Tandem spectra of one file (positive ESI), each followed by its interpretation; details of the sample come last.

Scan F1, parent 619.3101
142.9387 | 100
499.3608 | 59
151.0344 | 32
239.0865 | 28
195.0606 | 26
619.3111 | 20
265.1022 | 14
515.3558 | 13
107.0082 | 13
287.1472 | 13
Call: No confident match or formula. RT = 13.6 min

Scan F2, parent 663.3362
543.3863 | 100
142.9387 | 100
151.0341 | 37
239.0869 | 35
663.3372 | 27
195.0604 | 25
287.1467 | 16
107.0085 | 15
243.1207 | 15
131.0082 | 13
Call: Unassigned. RT = 13.6 min

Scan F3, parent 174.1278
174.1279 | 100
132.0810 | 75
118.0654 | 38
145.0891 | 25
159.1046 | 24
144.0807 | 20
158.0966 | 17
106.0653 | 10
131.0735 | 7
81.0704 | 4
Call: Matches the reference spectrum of 2,2,4-Trimethyl-1,2-dihydroquinoline. Formula C12H15N, ion [M+H]+, structure c1cccc2c1NC(C)(C)C=C2C. (Organoheterocyclic compounds > Quinolines and derivatives). RT = 13.7 min.
Peaks: 118.0654 C8H8N+ (loss of C4H8) | 132.0810 C9H10N+ (loss of C3H6) | 144.0807 C10H10N+ (loss of C2H6) | 145.0891 C10H11N+• | 158.0966 C11H12N+ (loss of CH4) | 159.1046 C11H13N+• | 174.1279 C12H16N+ (precursor)

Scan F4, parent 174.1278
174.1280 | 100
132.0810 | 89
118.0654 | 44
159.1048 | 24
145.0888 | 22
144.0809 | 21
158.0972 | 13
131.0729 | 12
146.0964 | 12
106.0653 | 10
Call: Neutral formula C12H15N ([M+H]+); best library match 2,2,4-Trimethyl-1,2-dihydroquinoline, SMILES CC1=CC(C)(C)Nc2ccccc21. Compound class: Organoheterocyclic compounds > Quinolines and derivatives. RT = 13.7 min.
Peaks: 106.0653 C7H8N+ (loss of C5H8) | 118.0654 C8H8N+ (loss of C4H8) | 131.0729 C9H9N+• | 132.0810 C9H10N+ (loss of C3H6) | 144.0809 C10H10N+ (loss of C2H6) | 145.0888 C10H11N+• | 146.0964 C10H12N+ (loss of C2H4) | 158.0972 C11H12N+ (loss of CH4) | 159.1048 C11H13N+• | 174.1280 C12H16N+ (precursor)

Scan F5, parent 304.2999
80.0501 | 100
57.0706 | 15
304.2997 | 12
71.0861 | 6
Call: Cetylpyridinium, CCCCCCCCCCCCCCCC[n+]1ccccc1 or a close isomer (C21H38N, [M]+). Likely class: Pyridines and derivatives. RT = 13.9 min.
Chance of each structure for C21H38N [M]+: Cetylpyridinium, CCCCCCCCCCCCCCCC[n+]1ccccc1, p=49% | none of these, p=51%
Peaks: 57.0706 C4H9+ | 71.0861 C5H11+ | 80.0501 C5H6N+ | 304.2997 C21H38N+ (precursor)

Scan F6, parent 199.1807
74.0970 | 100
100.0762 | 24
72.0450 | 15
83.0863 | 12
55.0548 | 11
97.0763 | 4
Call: Ion C11H23N2O+, likely [M+H]+ of C11H22N2O; structure open. Likely class: Organic carbonic acids and derivatives. RT = 14.0 min.
Chance of each structure for C11H22N2O [M+H]+: 3-cyclohexyl-1,1-diethylurea, CCN(CC)C(=O)NC1CCCCC1, p=20% | none of these, p=80%
Peaks: 55.0548 C4H7+ | 72.0450 C3H6NO+ | 74.0970 C4H12N+ | 83.0863 C6H11+ | 100.0762 C5H10NO+ (loss of C6H13N)

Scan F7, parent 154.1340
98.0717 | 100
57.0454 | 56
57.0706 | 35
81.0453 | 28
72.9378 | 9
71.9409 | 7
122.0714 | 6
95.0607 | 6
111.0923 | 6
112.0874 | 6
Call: Ion C8H16N3+, likely [M+H]+ of C8H15N3; structure open. RT = 14.1 min.
Peaks: 57.0454 C2H5N2+ (loss of C6H11N) | 57.0706 C4H9+ (loss of C4H7N3) | 81.0453 C4H5N2+ (loss of C4H11N) | 95.0607 C5H7N2+ (loss of C3H9N) | 98.0717 C4H8N3+ (loss of C4H8) | 111.0923 C6H11N2+ (loss of C2H5N) | 112.0874 C5H10N3+ (loss of C3H6)

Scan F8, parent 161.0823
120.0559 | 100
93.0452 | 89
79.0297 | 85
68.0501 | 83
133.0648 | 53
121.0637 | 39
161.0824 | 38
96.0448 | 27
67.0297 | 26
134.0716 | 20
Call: Composition C8H9N4+; not identified further. RT = 14.1 min.
Peaks: 67.0297 C3H3N2+ (loss of C5H6N2) | 68.0501 C4H6N+ (loss of C4H3N3) | 79.0297 C4H3N2+ (loss of C4H6N2) | 93.0452 C5H5N2+ (loss of C3H4N2) | 120.0559 C6H6N3+ (loss of C2H3N) | 121.0637 C6H7N3+• | 134.0716 C7H8N3+ (loss of HCN) | 161.0824 C8H9N4+ (precursor)

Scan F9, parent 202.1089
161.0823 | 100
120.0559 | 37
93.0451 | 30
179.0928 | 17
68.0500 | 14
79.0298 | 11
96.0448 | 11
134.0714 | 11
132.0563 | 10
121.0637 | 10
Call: Composition C10H12N5+; not identified further. RT = 14.1 min.
Peaks: 68.0500 C4H6N+ | 79.0298 C4H3N2+ | 93.0451 C5H5N2+ | 120.0559 C6H6N3+ (loss of C4H6N2) | 121.0637 C6H7N3+• | 132.0563 C7H6N3+ (loss of C3H6N2) | 134.0714 C7H8N3+ (loss of C3H4N2) | 161.0823 C8H9N4+ (loss of C2H3N)

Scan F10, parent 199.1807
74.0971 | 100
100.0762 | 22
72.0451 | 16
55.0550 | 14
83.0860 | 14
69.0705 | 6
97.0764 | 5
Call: Ion C11H23N2O+, likely [M+H]+ of C11H22N2O; structure open. Likely class: Organic carbonic acids and derivatives. RT = 14.1 min.
Chance of each structure for C11H22N2O [M+H]+: 3-cyclohexyl-1,1-diethylurea, CCN(CC)C(=O)NC1CCCCC1, p=20% | none of these, p=80%
Peaks: 55.0550 C4H7+ | 69.0705 C5H9+ | 72.0451 C3H6NO+ | 74.0971 C4H12N+ | 83.0860 C6H11+ | 97.0764 C5H9N2+ | 100.0762 C5H10NO+ (loss of C6H13N)

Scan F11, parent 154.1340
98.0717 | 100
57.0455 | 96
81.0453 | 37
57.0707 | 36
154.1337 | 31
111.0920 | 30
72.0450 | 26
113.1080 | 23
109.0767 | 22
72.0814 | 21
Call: Composition C8H16N3+; not identified further. RT = 14.1 min.
Peaks: 57.0455 C2H5N2+ (loss of C6H11N) | 57.0707 C4H9+ (loss of C4H7N3) | 72.0814 C4H10N+ (loss of C4H6N2) | 81.0453 C4H5N2+ (loss of C4H11N) | 98.0717 C4H8N3+ (loss of C4H8) | 109.0767 C6H9N2+ (loss of C2H7N) | 111.0920 C6H11N2+ (loss of C2H5N) | 113.1080 C6H13N2+ (loss of C2H3N) | 154.1337 C8H16N3+ (precursor)

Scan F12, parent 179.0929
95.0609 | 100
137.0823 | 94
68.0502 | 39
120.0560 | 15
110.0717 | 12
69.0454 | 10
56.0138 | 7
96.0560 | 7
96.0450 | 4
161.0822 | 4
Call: Ion C8H11N4O+, likely [M+H]+ of C8H10N4O; structure open. RT = 14.2 min.
Peaks: 56.0138 C2H2NO+ | 68.0502 C4H6N+ | 69.0454 C3H5N2+ | 95.0609 C5H7N2+ (loss of C3H4N2O) | 96.0450 C5H6NO+ (loss of C3H5N3) | 96.0560 C4H6N3+ (loss of C4H5NO) | 110.0717 C5H8N3+ (loss of C3H3NO) | 120.0560 C6H6N3+ (loss of C2H5NO) | 137.0823 C6H9N4+ (loss of C2H2O)

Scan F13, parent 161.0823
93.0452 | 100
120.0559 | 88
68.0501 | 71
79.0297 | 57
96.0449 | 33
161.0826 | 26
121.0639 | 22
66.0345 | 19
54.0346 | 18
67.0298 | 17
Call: Composition C8H9N4+; not identified further. RT = 14.2 min.
Peaks: 54.0346 C3H4N+ | 66.0345 C4H4N+ (loss of C4H5N3) | 67.0298 C3H3N2+ (loss of C5H6N2) | 68.0501 C4H6N+ (loss of C4H3N3) | 79.0297 C4H3N2+ (loss of C4H6N2) | 93.0452 C5H5N2+ (loss of C3H4N2) | 120.0559 C6H6N3+ (loss of C2H3N) | 121.0639 C6H7N3+• | 161.0826 C8H9N4+ (precursor)

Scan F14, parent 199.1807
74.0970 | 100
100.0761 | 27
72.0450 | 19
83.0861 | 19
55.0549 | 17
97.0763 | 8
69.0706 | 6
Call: Ion C11H23N2O+, likely [M+H]+ of C11H22N2O; structure open. Likely class: Organic carbonic acids and derivatives. RT = 14.2 min.
Chance of each structure for C11H22N2O [M+H]+: 3-cyclohexyl-1,1-diethylurea, CCN(CC)C(=O)NC1CCCCC1, p=20% | none of these, p=80%
Peaks: 55.0549 C4H7+ | 69.0706 C5H9+ | 72.0450 C3H6NO+ | 74.0970 C4H12N+ | 83.0861 C6H11+ | 97.0763 C5H9N2+ | 100.0761 C5H10NO+ (loss of C6H13N)

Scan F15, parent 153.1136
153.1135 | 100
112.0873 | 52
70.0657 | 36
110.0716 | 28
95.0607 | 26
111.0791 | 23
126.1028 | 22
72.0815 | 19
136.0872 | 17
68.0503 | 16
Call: Composition C7H13N4+; not identified further. RT = 14.2 min.
Peaks: 68.0503 C4H6N+ (loss of C3H7N3) | 70.0657 C4H8N+ (loss of C3H5N3) | 72.0815 C4H10N+ (loss of C3H3N3) | 95.0607 C5H7N2+ (loss of C2H6N2) | 110.0716 C5H8N3+ (loss of C2H5N) | 112.0873 C5H10N3+ (loss of C2H3N) | 126.1028 C6H12N3+ (loss of HCN) | 136.0872 C7H10N3+ (loss of NH3) | 153.1135 C7H13N4+ (precursor)

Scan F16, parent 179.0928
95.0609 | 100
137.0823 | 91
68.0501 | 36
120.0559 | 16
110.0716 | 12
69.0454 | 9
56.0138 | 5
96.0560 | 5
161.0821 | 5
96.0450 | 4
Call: Ion C8H11N4O+, likely [M+H]+ of C8H10N4O; structure open. RT = 14.2 min.
Peaks: 56.0138 C2H2NO+ | 68.0501 C4H6N+ | 69.0454 C3H5N2+ | 95.0609 C5H7N2+ (loss of C3H4N2O) | 96.0450 C5H6NO+ (loss of C3H5N3) | 96.0560 C4H6N3+ (loss of C4H5NO) | 110.0716 C5H8N3+ (loss of C3H3NO) | 120.0559 C6H6N3+ (loss of C2H5NO) | 137.0823 C6H9N4+ (loss of C2H2O) | 161.0821 C8H9N4+ (loss of H2O)

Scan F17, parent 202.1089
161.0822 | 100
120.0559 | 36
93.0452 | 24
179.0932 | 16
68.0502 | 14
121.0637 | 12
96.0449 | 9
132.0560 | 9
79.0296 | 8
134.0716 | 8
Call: Composition C10H12N5+; not identified further. RT = 14.3 min.
Peaks: 68.0502 C4H6N+ | 79.0296 C4H3N2+ | 93.0452 C5H5N2+ | 120.0559 C6H6N3+ (loss of C4H6N2) | 121.0637 C6H7N3+• | 132.0560 C7H6N3+ (loss of C3H6N2) | 134.0716 C7H8N3+ (loss of C3H4N2) | 161.0822 C8H9N4+ (loss of C2H3N)

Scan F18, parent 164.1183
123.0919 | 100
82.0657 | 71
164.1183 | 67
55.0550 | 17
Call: Composition C9H14N3+; not identified further. RT = 14.3 min.
Peaks: 55.0550 C4H7+ | 82.0657 C5H8N+ (loss of C4H6N2) | 123.0919 C7H11N2+ (loss of C2H3N) | 164.1183 C9H14N3+ (precursor)

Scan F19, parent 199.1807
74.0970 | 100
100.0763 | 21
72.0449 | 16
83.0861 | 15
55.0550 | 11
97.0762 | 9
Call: Ion C11H23N2O+, likely [M+H]+ of C11H22N2O; structure open. Likely class: Organic carbonic acids and derivatives. RT = 14.3 min.
Chance of each structure for C11H22N2O [M+H]+: 3-cyclohexyl-1,1-diethylurea, CCN(CC)C(=O)NC1CCCCC1, p=20% | none of these, p=80%
Peaks: 55.0550 C4H7+ | 72.0449 C3H6NO+ | 74.0970 C4H12N+ | 83.0861 C6H11+ | 97.0762 C5H9N2+ | 100.0763 C5H10NO+ (loss of C6H13N)

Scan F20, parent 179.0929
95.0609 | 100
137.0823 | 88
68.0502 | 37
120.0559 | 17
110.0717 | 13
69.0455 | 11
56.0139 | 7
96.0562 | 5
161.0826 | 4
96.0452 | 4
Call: Ion C8H11N4O+, likely [M+H]+ of C8H10N4O; structure open. RT = 14.3 min.
Peaks: 56.0139 C2H2NO+ | 68.0502 C4H6N+ | 69.0455 C3H5N2+ | 95.0609 C5H7N2+ (loss of C3H4N2O) | 96.0562 C4H6N3+ (loss of C4H5NO) | 110.0717 C5H8N3+ (loss of C3H3NO) | 120.0559 C6H6N3+ (loss of C2H5NO) | 137.0823 C6H9N4+ (loss of C2H2O) | 161.0826 C8H9N4+ (loss of H2O)

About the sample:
MS platform: Q Exactive HF
Preparation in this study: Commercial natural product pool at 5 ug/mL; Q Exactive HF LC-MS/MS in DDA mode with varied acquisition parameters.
Material: commercial natural products pool
Dose: 5 ug/mL
Method: DDA, NCE 50
Dataset: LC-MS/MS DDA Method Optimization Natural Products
Tags: Natural compounds, Parameters, DDA
Accession: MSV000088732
